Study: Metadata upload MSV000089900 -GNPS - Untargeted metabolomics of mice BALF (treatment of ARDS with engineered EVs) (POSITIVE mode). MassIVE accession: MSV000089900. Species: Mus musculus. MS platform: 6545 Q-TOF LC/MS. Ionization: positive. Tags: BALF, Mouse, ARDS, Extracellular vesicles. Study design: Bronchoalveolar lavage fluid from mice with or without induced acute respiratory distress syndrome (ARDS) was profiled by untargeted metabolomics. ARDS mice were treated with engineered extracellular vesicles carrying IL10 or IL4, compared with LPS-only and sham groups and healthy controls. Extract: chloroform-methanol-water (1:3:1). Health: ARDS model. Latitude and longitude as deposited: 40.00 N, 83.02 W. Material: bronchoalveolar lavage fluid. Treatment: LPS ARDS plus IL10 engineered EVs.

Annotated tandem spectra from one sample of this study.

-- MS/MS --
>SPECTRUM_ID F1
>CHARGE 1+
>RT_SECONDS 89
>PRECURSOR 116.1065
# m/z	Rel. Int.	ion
70.0646	100	C4H8N+ (C2H6O lost)
98.0962	71	C6H12N+ (H2O lost)
116.1073	16	precursor
56.0489	15	C3H6N+ (C3H8O lost)
74.0960	12	C4H12N+ (C2H2O lost)
57.0687	10	C4H9+ (C2H5NO lost)
84.9574	7
Annotation: Composition C6H14NO+; not identified further.

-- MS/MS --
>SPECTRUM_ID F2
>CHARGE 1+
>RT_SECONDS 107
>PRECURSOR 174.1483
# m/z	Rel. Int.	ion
174.1479	100	precursor
98.0963	61	C6H12N+ (C3H8O2 lost)
138.1253	36	C9H16N+ (2 H2O lost)
59.0477	19	C3H7O+ (C6H13NO lost)
55.0531	17	C4H7+ (C5H13NO2 lost)
56.0479	17	C3H6N+ (C6H14O2 lost)
84.0818	16	C5H10N+ (C4H10O2 lost)
81.0663	15
156.1367	13	C9H18NO+ (H2O lost)
116.1058	12	C6H14NO+ (C3H6O lost)
114.0893	11	C6H12NO+ (C3H8O lost)
110.0938	10
58.0646	7	C3H8N+ (C6H12O2 lost)
130.1213	5	C7H16NO+ (C2H4O lost)
Annotation: Composition C9H20NO2+; not identified further.
Ranked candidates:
- Triisopropanolamine, CC(O)CN(CC(C)O)CC(C)O as [M+H-H2O]+: 0.30
- 1-(2,6-dimethylmorpholin-4-yl)propan-2-ol, CC(O)CN1CC(C)OC(C)C1 as [M+H]+: 0.14
- something else: 0.56

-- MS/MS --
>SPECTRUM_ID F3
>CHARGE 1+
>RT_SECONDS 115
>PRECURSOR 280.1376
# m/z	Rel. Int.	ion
262.1268	100	C11H20NO6+ (H2O lost)
216.1213	88	C10H18NO4+ (CH2O2 + H2O lost)
244.1186	62	C11H18NO5+ (2 H2O lost)
72.0810	33	C4H10N+
118.0863	19	C5H12NO2+ (C6H10O5 lost)
198.1108	14	C10H16NO3+ (CH6O4 lost)
130.0851	11	C6H12NO2+ (C5H10O5 lost)
234.1318	11	C10H20NO5+ (CH2O2 lost)
161.0661	9
55.0526	7	C4H7+
97.0256	7
127.0382	6	C6H7O3+ (C5H15NO4 lost)
154.9534	6
84.0789	6	C5H10N+ (C6H12O7 lost)
Annotation: Likely formula C11H21NO7 ([M+H]+, ion C11H22NO7+). Class: Carboxylic acids and derivatives.
Ranked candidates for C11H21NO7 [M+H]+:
- N-(1-Deoxy-1-fructosyl)valine, CC(C)C(NCC1(O)OC(CO)C(O)C1O)C(=O)O: 0.15
- CC(C)C(NCC(=O)C(O)C(O)C(O)CO)C(=O)O: 0.08
- N-(1-deoxy-fructopyranos-1-yl)-valine betaine, CC(C)C(NCC1(O)OCC(O)C(O)C1O)C(=O)O: 0.07
- something else: 0.70

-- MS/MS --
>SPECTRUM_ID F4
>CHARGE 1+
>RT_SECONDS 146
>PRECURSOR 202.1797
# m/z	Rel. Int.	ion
202.1793	100	precursor
102.0898	75	C5H12NO+ (C6H12O lost)
62.0586	53	C2H8NO+ (C9H16O lost)
58.0648	14	C3H8N+ (C8H16O2 lost)
138.9642	10
88.0861	9
70.0634	7
85.0626	7	C5H9O+ (C6H15NO lost)
82.9439	7
83.0864	6	C6H11+ (C5H13NO2 lost)
71.0603	6
123.1188	6
98.9838	5
57.0681	5	C4H9+ (C7H15NO2 lost)
Annotation: [M+H]+ of C11H23NO2. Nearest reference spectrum 4-Hydroxy-1-(2-hydroxyethyl)-2,2,6,6-tetramethylpiperidine, CC1(C)CC(O)CC(C)(C)N1CCO; the fit is partial, so an isomer is as likely.

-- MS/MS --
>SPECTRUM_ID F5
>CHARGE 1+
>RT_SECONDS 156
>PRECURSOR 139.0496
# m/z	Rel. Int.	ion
121.0394	100	C6H5N2O+ (H2O lost)
93.0437	14	C5H5N2+ (CH2O2 lost)
80.9468	10
81.0457	5	C4H5N2+ (C2H2O2 lost)
120.9171	5
Annotation: Likely formula C6H6N2O2 ([M+H]+, ion C6H7N2O2+).
Ranked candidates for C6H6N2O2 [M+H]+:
- 2-aminonicotinic acid, Nc1ncccc1C(=O)O: 0.30
- Urocanic acid, O=C(O)C=Cc1cnc[nH]1: 0.11
- something else: 0.59

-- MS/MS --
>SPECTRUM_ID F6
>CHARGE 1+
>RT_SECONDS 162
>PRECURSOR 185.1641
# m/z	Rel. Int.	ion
112.0755	100	C6H10NO+ (C4H11N lost)
185.1633	68	precursor
123.1150	62	C9H15+ (CH6N2O lost)
58.0649	31	C3H8N+ (C7H13NO lost)
122.9671	14
166.9572	12
94.0658	11	C6H8N+ (C4H13NO lost)
95.0477	10	C6H7O+ (C4H14N2 lost)
120.9510	10
84.0794	9	C5H10N+ (C5H11NO lost)
86.0594	9	C4H8NO+ (C6H13N lost)
148.9486	9
83.0488	8	C5H7O+ (C5H14N2 lost)
168.1370	8	C10H18NO+ (NH3 lost)
Annotation: Composition C10H21N2O+; not identified further.

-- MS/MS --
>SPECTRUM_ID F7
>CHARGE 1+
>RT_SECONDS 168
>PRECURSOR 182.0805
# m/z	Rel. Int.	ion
136.0752	100	C8H10NO+ (CH2O2 lost)
123.0438	34	C7H7O2+ (C2H5NO lost)
119.0489	24	C8H7O+ (CH5NO2 lost)
91.0529	15	C7H7+ (C2H5NO3 lost)
147.0426	15	C9H7O2+ (H2O + NH3 lost)
165.0540	13	C9H9O3+ (NH3 lost)
Annotation: Composition C9H12NO3+; not identified further.

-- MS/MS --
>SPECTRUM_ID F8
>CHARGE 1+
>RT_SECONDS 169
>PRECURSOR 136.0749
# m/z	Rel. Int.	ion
91.0535	100	C7H7+ (CH3NO lost)
119.0489	40	C8H7O+ (NH3 lost)
136.0750	27	precursor
109.0654	14	C7H9O+ (HCN lost)
118.9215	10
118.0644	6	C8H8N+ (H2O lost)
81.0072	6
84.9588	5
Annotation: Composition C8H10NO+; not identified further. May be an in-source fragment.

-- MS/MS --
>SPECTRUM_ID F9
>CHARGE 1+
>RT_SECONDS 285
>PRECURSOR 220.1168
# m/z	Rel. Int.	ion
90.0541	100	C3H8NO2+ (C6H10O3 lost)
87.0777	42
124.0740	33	C7H10NO+ (C2H8O4 lost)
112.9868	32	C4HO4+ (C5H17NO lost)
160.9373	31
84.9597	29
174.8771	24
202.1042	23	C9H16NO4+ (H2O lost)
174.0479	18
113.0583	17	C6H9O2+ (C3H9NO3 lost)
109.9886	14
56.9631	11
116.0352	11	C4H6NO3+ (C5H12O2 lost)
90.9778	11
Annotation: Composition C9H18NO5+; not identified further.
Ranked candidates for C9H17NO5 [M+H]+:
- pantothenic acid, CC(C)(CO)C(O)C(=O)NCCC(=O)O: 0.35
- something else: 0.65

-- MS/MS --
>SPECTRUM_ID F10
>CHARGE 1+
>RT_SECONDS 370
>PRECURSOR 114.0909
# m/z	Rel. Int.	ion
114.0905	100	precursor
69.0691	11	C5H9+ (CH3NO lost)
96.0807	10	C6H10N+ (H2O lost)
79.0531	5	C6H7+ (H2O + NH3 lost)
97.0636	4	C6H9O+ (NH3 lost)
86.0613	4	C4H8NO+ (C2H4 lost)
72.0802	4	C4H10N+ (C2H2O lost)
55.0519	3
67.0525	3	C5H7+ (CH5NO lost)
85.0624	2
70.0630	1	C4H8N+ (C2H4O lost)
78.9611	1
71.0836	1	C5H11+ (HNCO lost)
81.0585	1
Annotation: Composition C6H12NO+; not identified further.

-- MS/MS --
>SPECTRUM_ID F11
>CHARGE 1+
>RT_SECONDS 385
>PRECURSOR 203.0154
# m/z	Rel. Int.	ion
185.0042	100	C5H6NaO6+ (H2O lost)
203.0156	94	precursor
170.9887	37	C4H4NaO6+ (CH4O lost)
152.9793	13
88.9626	5
166.9956	5
184.9681	5
186.9223	5
185.9799	4
106.9749	4
Annotation: Likely formula C5H8O7 ([M+Na]+, ion C5H8NaO7+).
Ranked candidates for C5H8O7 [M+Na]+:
- COC(O)(C(=O)O)C(O)C(=O)O (in silico): 0.13
- COC(=O)C(O)C(O)(O)C(=O)O (in silico): 0.06
- something else: 0.81

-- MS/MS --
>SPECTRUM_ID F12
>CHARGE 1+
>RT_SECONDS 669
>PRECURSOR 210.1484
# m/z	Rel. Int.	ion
182.1535	100	C11H20NO+ (CO lost)
100.1107	67	C6H14N+ (C6H6O2 lost)
100.0744	25	C5H10NO+ (C7H10O lost)
150.0182	17
55.0527	17	C4H7+ (C8H13NO2 lost)
165.0529	14
166.9392	14
83.0487	12	C5H7O+ (C7H13NO lost)
210.1445	9
74.9316	9
69.0672	7
57.0684	6	C4H9+ (C8H11NO2 lost)
164.1427	5	C11H18N+ (CH2O2 lost)
111.0402	4
Annotation: Composition C12H20NO2+; not identified further.

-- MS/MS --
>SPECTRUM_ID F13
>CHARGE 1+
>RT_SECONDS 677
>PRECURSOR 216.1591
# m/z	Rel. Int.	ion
69.0690	100	C5H9+ (C6H13NO3 lost)
135.1184	67
153.1248	63	C10H17O+ (CH5NO2 lost)
170.1549	38	C10H20NO+ (CH2O2 lost)
198.1475	37	C11H20NO2+ (H2O lost)
152.1437	32	C10H18N+ (CH2O2 + H2O lost)
152.1164	32
84.9601	31
109.1010	29	C8H13+ (C3H9NO3 lost)
79.0535	28	C6H7+ (C5H15NO3 lost)
111.0774	25
81.0696	24	C6H9+ (C5H13NO3 lost)
95.0841	23	C7H11+ (C4H11NO3 lost)
109.9597	22
Annotation: Composition C11H22NO3+; not identified further.

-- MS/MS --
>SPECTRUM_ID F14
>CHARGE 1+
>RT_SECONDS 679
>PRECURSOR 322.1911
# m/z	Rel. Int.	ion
160.1120	100	C11H14N+ (C9H10N2O lost)
322.1904	64	precursor
136.0746	64	C8H10NO+ (C12H14N2 lost)
137.0834	7
84.9610	4
Annotation: Composition C20H24N3O+; not identified further.

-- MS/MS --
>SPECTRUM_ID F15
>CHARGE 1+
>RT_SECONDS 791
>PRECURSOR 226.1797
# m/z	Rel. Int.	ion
180.1734	100	C12H22N+ (CH2O2 lost)
97.1024	80	C7H13+ (C6H11NO2 lost)
163.1485	75	C12H19+ (CH5NO2 lost)
107.0855	65	C8H11+ (C5H13NO2 lost)
97.0639	63	C6H9O+ (C7H15NO lost)
83.0836	59	C6H11+ (C7H13NO2 lost)
114.0893	48	C6H12NO+ (C7H12O lost)
121.0998	41	C9H13+ (C4H11NO2 lost)
191.0410	39
208.1699	39	C13H22NO+ (H2O lost)
71.0839	36	C5H11+ (C8H13NO2 lost)
95.0865	31	C7H11+ (C6H13NO2 lost)
100.0734	31	C5H10NO+ (C8H14O lost)
138.1282	26	C9H16N+ (C4H8O2 lost)
Annotation: Composition C13H24NO2+; not identified further.

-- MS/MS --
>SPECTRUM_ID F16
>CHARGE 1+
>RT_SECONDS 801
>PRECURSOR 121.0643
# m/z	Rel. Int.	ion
93.0689	100	C7H9+ (CO lost)
77.0370	62	C6H5+ (C2H4O lost)
91.0533	38	C7H7+ (CH2O lost)
59.0083	35
88.9519	28
88.9787	13
Annotation: Composition C8H9O+; not identified further. Class: Benzene and substituted derivatives.

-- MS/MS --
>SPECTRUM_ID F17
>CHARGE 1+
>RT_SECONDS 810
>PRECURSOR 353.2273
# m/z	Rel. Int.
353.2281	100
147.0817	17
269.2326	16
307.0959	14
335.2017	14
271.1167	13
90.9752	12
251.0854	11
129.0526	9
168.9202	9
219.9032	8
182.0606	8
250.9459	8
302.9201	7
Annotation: Unknown.

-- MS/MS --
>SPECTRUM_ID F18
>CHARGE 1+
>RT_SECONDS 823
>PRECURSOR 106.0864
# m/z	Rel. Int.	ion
70.0647	100	C4H8N+ (2 H2O lost)
88.0753	100	C4H10NO+ (H2O lost)
106.0844	42	precursor
55.9321	10
62.0595	9	C2H8NO+ (C2H4O lost)
75.0039	8
74.9293	7
Annotation: [M+H]+ of C4H11NO2: Diethanolamine, OCCNCCO.
Ranked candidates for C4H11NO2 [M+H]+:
- Diethanolamine, OCCNCCO: 0.94
- something else: 0.06

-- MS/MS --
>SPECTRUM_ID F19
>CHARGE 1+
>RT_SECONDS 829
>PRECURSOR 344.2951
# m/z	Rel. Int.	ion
256.2632	100	C16H34NO+ (C7H4 lost)
344.2950	63	precursor
326.2848	38	C23H36N+ (H2O lost)
284.1404	10
191.0205	5
257.2654	5
172.1160	5
276.0358	4
234.8701	4
Annotation: Composition C23H38NO+; not identified further. Another ion of the same compound would help confirm this.

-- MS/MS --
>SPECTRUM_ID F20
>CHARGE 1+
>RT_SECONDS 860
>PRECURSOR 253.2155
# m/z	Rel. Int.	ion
57.0700	100	C4H9+ (C12H20O2 lost)
83.0844	68	C6H11+ (C10H18O2 lost)
71.0853	58	C5H11+ (C11H18O2 lost)
69.0694	56	C5H9+ (C11H20O2 lost)
81.0688	51	C6H9+ (C10H20O2 lost)
202.9560	32
127.0746	30	C7H11O2+ (C9H18 lost)
151.1100	29	C10H15O+ (C6H14O lost)
123.0800	26	C8H11O+ (C8H18O lost)
217.1936	23	C16H25+ (2 H2O lost)
179.1418	22	C12H19O+ (C4H10O lost)
109.0991	21	C8H13+ (C8H16O2 lost)
111.0777	21
115.0747	19	C6H11O2+ (C10H18 lost)
Annotation: Composition C16H29O2+; not identified further.

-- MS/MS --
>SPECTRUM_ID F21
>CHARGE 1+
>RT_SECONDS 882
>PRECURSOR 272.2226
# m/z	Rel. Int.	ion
236.2006	100	C15H26NO+ (2 H2O lost)
208.2066	83	C14H26N+ (CH2O2 + H2O lost)
226.2167	71	C14H28NO+ (CH2O2 lost)
109.1013	67	C8H13+ (C7H17NO3 lost)
191.1756	65
121.1022	53	C9H13+ (C6H17NO3 lost)
67.0542	39	C5H7+
209.1912	38	C14H25O+ (CH5NO2 lost)
107.0849	37	C8H11+ (C7H19NO3 lost)
226.1170	36
71.0833	36	C5H11+
152.1404	32
82.0629	30	C5H8N+ (C10H22O3 lost)
110.0956	28	C7H12N+ (C8H18O3 lost)
Annotation: Composition C15H30NO3+; not identified further.

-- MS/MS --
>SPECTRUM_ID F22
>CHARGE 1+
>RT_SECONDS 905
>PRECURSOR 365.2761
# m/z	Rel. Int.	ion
365.2752	100	precursor
307.2707	99
262.2135	68
126.0526	65
240.2314	25	C15H30NO+ (C4H8NNaO2 lost)
333.2091	8
321.1994	6
71.0838	6	C5H11+
347.1664	5
333.1256	5
278.9191	5
301.1568	5
267.1200	5
262.2682	4
Annotation: [M+Na]+ of C19H38N2O3: Lauramidopropyl betaine, CCCCCCCCCCCC(=O)NCCC[N+](C)(C)CC(=O)[O-], or an isomer much like it.
Ranked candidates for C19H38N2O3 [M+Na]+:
- Lauramidopropyl betaine, CCCCCCCCCCCC(=O)NCCC[N+](C)(C)CC(=O)[O-]: 0.90
- something else: 0.10

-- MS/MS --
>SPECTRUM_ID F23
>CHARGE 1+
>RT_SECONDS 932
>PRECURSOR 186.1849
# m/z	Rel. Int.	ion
57.0695	100	C4H9+ (C7H15NO lost)
85.0997	37	C6H13+ (C5H11NO lost)
186.1840	33	precursor
71.0855	28	C5H11+ (C6H13NO lost)
84.9594	8
121.9565	6
76.9268	6
117.0014	4
137.9446	4
Annotation: Composition C11H24NO+; not identified further.

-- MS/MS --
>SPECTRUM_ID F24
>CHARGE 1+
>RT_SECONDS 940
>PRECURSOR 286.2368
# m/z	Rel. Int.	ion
251.1999	100	C16H27O2+ (H2O + NH3 lost)
223.2036	58	C15H27O+ (CH5NO2 lost)
71.0847	50	C5H11+
155.1422	49	C10H19O+ (C6H13NO2 lost)
269.2092	44	C16H29O3+ (NH3 lost)
81.0708	38	C6H9+
79.0537	31	C6H7+
205.1919	28	C15H25+ (CH7NO3 lost)
215.1776	24	C16H23+ (H9NO3 lost)
57.0693	23	C4H9+
135.1185	17
121.0995	15	C9H13+ (C7H19NO3 lost)
85.0991	14	C6H13+
93.0679	14	C7H9+ (C9H23NO3 lost)
Annotation: Likely formula C16H28O3 ([M+NH4]+, ion C16H32NO3+).

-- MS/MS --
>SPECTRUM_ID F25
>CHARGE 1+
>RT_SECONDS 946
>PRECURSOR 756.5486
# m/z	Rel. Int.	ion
184.0726	100
756.5483	14	precursor
86.0961	11	C5H12N+
Annotation: Likely formula C42H78NO8P ([M+H]+, ion C42H79NO8P+).

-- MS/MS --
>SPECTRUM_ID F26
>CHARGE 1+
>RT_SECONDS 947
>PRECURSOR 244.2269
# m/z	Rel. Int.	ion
62.0598	100	C2H8NO+ (C12H22O lost)
57.0699	43	C4H9+ (C10H21NO2 lost)
109.1049	32
183.1691	25
198.9991	21
95.0850	16	C7H11+ (C7H19NO2 lost)
99.0774	16
59.0492	15	C3H7O+ (C11H23NO lost)
194.9381	13
84.9562	7
105.0689	6	C8H9+ (C6H21NO2 lost)
227.1981	6	C14H27O2+ (NH3 lost)
81.0715	5
135.9423	5
Annotation: N-acylethanolamine; NAE 12:0; C14H29NO2; [M+H]+.

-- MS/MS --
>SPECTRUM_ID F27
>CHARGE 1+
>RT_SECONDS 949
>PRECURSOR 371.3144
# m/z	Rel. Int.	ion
129.0537	100	C6H9O3+
111.0439	24	C6H7O2+
71.0845	18	C5H11+
362.2547	15
57.0694	14	C4H9+
162.9456	12
264.2676	12
147.0639	7	C6H11O4+
222.0170	7
101.0577	7	C5H9O2+
362.7576	6
307.1528	5
244.1378	4
123.1137	4
Annotation: Composition C22H43O4+; not identified further.

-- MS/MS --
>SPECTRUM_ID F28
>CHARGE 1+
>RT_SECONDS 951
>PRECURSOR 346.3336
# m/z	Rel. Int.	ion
346.3326	100	precursor
298.3084	25	C19H40NO+ (CH4O2 lost)
122.0805	14	C4H12NO3+
74.0606	5	C3H8NO+
86.0578	4	C4H8NO+
91.0534	4	C7H7+
254.2807	4	C17H36N+ (C3H8O3 lost)
118.0849	3	C5H12NO2+
288.0118	3
299.3091	3
56.0467	2
113.1324	2	C8H17+
217.0003	2
124.1107	1	C8H14N+
Annotation: Composition C20H44NO3+; not identified further.
Ranked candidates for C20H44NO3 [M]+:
- CCCCCCCCCCCCCCCC[N+](O)(CCO)CCO (in silico): 0.16
- CCCCCCCCCCCCCCCC[N+](CO)(CO)CCO (in silico): 0.03
- something else: 0.81

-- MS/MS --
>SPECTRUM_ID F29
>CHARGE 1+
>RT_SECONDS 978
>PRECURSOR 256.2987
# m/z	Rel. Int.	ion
256.2999	100	precursor
71.0847	77	C5H11+ (C12H27N lost)
57.0698	64	C4H9+ (C13H29N lost)
85.0999	31	C6H13+ (C11H25N lost)
225.1138	24
84.0912	15
148.9308	11
83.0833	11	C6H11+ (C11H27N lost)
225.0411	11
153.1237	9
98.1022	9
88.9743	5
166.1618	4
142.0849	3
Annotation: Composition C17H38N+; not identified further.

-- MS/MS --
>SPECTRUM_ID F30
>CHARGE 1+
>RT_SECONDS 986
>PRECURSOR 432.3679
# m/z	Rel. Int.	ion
414.3553	100	C24H48NO4+ (H2O lost)
270.3147	67	C18H40N+ (C6H10O5 lost)
432.3664	12	precursor
312.3260	7	C20H42NO+ (C4H8O4 lost)
396.3450	6	C24H46NO3+ (2 H2O lost)
Annotation: Likely formula C24H49NO5 ([M+H]+, ion C24H50NO5+). Class: Organooxygen compounds.
Ranked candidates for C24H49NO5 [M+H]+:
- 2-(hydroxymethyl)-6-(octadecylamino)oxane-3,4,5-triol, CCCCCCCCCCCCCCCCCCNC1OC(CO)C(O)C(O)C1O: 0.48
- 6-(hydroxymethyl)-3-(octadecylamino)oxane-2,4,5-triol, CCCCCCCCCCCCCCCCCCNC1C(O)OC(CO)C(O)C1O: 0.05
- CCCCCCCCCCCCCCCCCCNC(C=O)C(O)C(O)C(O)CO: 0.03
- something else: 0.44

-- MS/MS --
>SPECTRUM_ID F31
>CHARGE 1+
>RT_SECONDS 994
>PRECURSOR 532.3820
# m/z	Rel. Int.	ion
108.0802	100
133.0847	92
277.2154	79	C18H29O2+
403.2307	78	C20H35O8+ (C8H19N lost)
89.0589	67
57.0689	63	C4H9+
165.0893	44	C10H13O2+
177.1110	42
209.1156	33	C12H17O3+
515.3562	31	C28H51O8+ (NH3 lost)
453.4727	27
233.1904	27	C16H25O+
87.0436	18	C4H7O2+
315.1753	17	C16H27O6+
Annotation: Composition C28H54NO8+; not identified further. Class: Benzene and substituted derivatives.

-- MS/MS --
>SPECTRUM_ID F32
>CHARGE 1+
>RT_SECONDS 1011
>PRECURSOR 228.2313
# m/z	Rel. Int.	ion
228.2313	100	precursor
60.0443	62	C2H6NO+ (C12H24 lost)
71.0842	12	C5H11+ (C9H19NO lost)
57.0697	9	C4H9+ (C10H21NO lost)
55.0532	2	C4H7+ (C10H23NO lost)
Annotation: Likely formula C14H29NO ([M+H]+, ion C14H30NO+).
Ranked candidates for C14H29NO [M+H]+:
- N-dodecylacetamide, CCCCCCCCCCCCNC(C)=O: 0.48
- something else: 0.52

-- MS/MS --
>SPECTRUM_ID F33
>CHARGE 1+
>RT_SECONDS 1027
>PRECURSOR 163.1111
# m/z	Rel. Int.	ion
163.1113	100	precursor
134.0725	55
93.0692	11	C7H9+ (C4H6O lost)
119.0477	11	C8H7O+ (C3H8 lost)
84.9604	9
87.0151	7
91.0531	7	C7H7+ (C4H8O lost)
105.0690	4	C8H9+ (C3H6O lost)
131.0644	3
131.0847	3	C10H11+ (CH4O lost)
Annotation: Composition C11H15O+; not identified further.
Ranked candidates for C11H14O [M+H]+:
- 1-(4-propylphenyl)ethanone, CCCc1ccc(C(C)=O)cc1: 0.47
- something else: 0.53
